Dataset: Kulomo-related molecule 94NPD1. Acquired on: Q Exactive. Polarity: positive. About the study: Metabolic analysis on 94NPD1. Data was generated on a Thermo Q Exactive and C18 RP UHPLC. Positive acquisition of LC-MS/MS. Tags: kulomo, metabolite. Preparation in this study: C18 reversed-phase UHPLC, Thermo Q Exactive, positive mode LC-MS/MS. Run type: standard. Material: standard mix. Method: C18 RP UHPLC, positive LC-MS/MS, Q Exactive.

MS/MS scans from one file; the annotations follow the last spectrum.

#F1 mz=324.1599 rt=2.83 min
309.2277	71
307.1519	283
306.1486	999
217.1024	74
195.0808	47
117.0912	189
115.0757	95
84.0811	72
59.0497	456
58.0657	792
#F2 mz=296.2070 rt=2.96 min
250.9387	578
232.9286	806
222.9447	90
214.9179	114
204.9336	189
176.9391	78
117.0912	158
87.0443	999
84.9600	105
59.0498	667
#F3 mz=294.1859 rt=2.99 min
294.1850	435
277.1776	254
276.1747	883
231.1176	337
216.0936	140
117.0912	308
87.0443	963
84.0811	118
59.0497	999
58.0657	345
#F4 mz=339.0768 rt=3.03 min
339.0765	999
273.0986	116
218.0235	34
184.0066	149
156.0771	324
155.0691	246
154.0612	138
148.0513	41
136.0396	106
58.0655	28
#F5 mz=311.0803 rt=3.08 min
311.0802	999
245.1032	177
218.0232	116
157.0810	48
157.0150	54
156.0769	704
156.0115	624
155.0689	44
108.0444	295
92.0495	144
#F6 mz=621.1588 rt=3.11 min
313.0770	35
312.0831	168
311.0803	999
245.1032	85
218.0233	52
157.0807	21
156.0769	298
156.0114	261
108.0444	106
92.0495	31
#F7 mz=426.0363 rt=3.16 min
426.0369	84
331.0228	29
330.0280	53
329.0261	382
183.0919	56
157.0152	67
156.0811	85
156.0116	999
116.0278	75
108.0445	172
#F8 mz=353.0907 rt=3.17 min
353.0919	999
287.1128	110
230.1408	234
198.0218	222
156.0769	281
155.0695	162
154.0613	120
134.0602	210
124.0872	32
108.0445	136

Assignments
F1 (324.1599): Likely formula C20H21NO3 ([M+H]+, ion C20H22NO3+).
Peak assignments: 58.0657 = C3H8N+; 59.0497 = C3H7O+; 84.0811 = C5H10N+; 115.0757 = C6H11O2+; 117.0912 = C6H13O2+; 195.0808 = C14H11O+; 217.1024 = C17H13+; 306.1486 = C20H20NO2+ loss of H2O
F2 (296.2070): Likely formula C13H26O6 ([M+NH4]+, ion C13H30NO6+).
Peak assignments: 59.0498 = C3H7O+; 87.0443 = C4H7O2+; 117.0912 = C6H13O2+
Chance of each structure for C13H26O6 [M+NH4]+: CC(COC(C)COC(C)COC(C)CO)OC=O (in silico): 9%; CC(O)COC(C)COC(C)COC(C)COC=O (in silico): 6%; none of these: 85%
F3 (294.1859): Likely formula C20H23NO ([M+H]+, ion C20H24NO+).
Peak assignments: 58.0657 = C3H8N+; 59.0497 = C3H7O+; 84.0811 = C5H10N+; 216.0936 = C17H12+•; 231.1176 = C18H15+ loss of C2H9NO; 276.1747 = C20H22N+ loss of H2O; 294.1850 = C20H24NO+ precursor
Chance of each structure for C20H23NO [M+H]+: E-10-Hydroxyamitriptyline, CN(C)CCC=C1c2ccccc2CC(O)c2ccccc21: 24%; CN(C)CCCC1(O)C=c2ccccc2=Cc2ccccc21: 4%; none of these: 72%
F4 (339.0768): Likely formula C13H14N4O5S ([M+H]+, ion C13H15N4O5S+).
Peak assignments: 58.0655 = C3H8N+; 136.0396 = C7H6NO2+; 148.0513 = C7H6N3O+; 154.0612 = C6H8N3O2+; 155.0691 = C6H9N3O2+•; 156.0771 = C6H10N3O2+; 184.0066 = C7H6NO3S+; 218.0235 = C6H8N3O4S+; 273.0986 = C13H13N4O3+ loss of H2O2S; 339.0765 = C13H15N4O5S+ precursor
Chance of each structure for C13H14N4O5S [M+H]+: COc1cc(NS(=O)(=O)c2ccc(NC=O)cc2)nc(OC)n1: 49%; COc1cc(OC)nc(NS(=O)(=O)c2ccc(NC=O)cc2)n1 (in silico): 6%; none of these: 45%
F5 (311.0803): Sulfadimethoxine, C12H14N4O4S, [M+H]+, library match (level 2). SMILES COc1cc(NS(=O)(=O)c2ccc(N)cc2)nc(OC)n1 Alternative with the same formula: Sulfadoxine (COc1ncnc(NS(=O)(=O)c2ccc(N)cc2)c1OC).
Peak assignments: 92.0495 = C6H6N+; 108.0444 = C6H6NO+; 156.0115 = C6H6NO2S+; 156.0769 = C6H10N3O2+; 218.0232 = C6H8N3O4S+ loss of C6H7N; 245.1032 = C12H13N4O2+ loss of H2O2S; 311.0802 = C12H15N4O4S+ precursor
F6 (621.1588): Composition C24H29N8O8S2+; not identified further.
Peak assignments: 108.0444 = C6H6NO+; 156.0114 = C6H6NO2S+; 156.0769 = C6H10N3O2+
F7 (426.0363): Likely formula C15H15N5O4S3 ([M+H]+, ion C15H16N5O4S3+).
Peak assignments: 108.0445 = C6H6NO+; 116.0278 = C3H6N3S+; 156.0116 = C6H6NO2S+; 156.0811 = C11H10N+; 329.0261 = C10H11N5O4S2+•; 426.0369 = C15H16N5O4S3+ precursor
Chance of each structure for C15H15N5O4S3 [M+H]+: Cc1nnc(NS(=O)(=O)c2ccc(NS(=O)(=O)c3ccc(N)cc3)cc2)s1 (in silico): 22%; none of these: 78%
F8 (353.0907): [M+H]+ of C14H16N4O5S: N4-Acetylsulfadimethoxine, COc1cc(OC)nc(NS(=O)(=O)c2ccc(NC(C)=O)cc2)n1, or an isomer much like it.
Peak assignments: 108.0445 = C6H6NO+; 124.0872 = C6H10N3+; 134.0602 = C8H8NO+; 154.0613 = C6H8N3O2+; 156.0769 = C6H10N3O2+; 198.0218 = C8H8NO3S+; 287.1128 = C14H15N4O3+ loss of H2O2S; 353.0919 = C14H17N4O5S+ precursor
Chance of each structure for C14H16N4O5S [M+H]+: COc1cc(NS(=O)(=O)c2ccc(NC(C)=O)cc2)nc(OC)n1: 30%; N4-Acetylsulfadimethoxine, COc1cc(OC)nc(NS(=O)(=O)c2ccc(NC(C)=O)cc2)n1: 21%; N4-Acetylsulfadoxine, COc1ncnc(NS(=O)(=O)c2ccc(NC(C)=O)cc2)c1OC: 11%; none of these: 38%
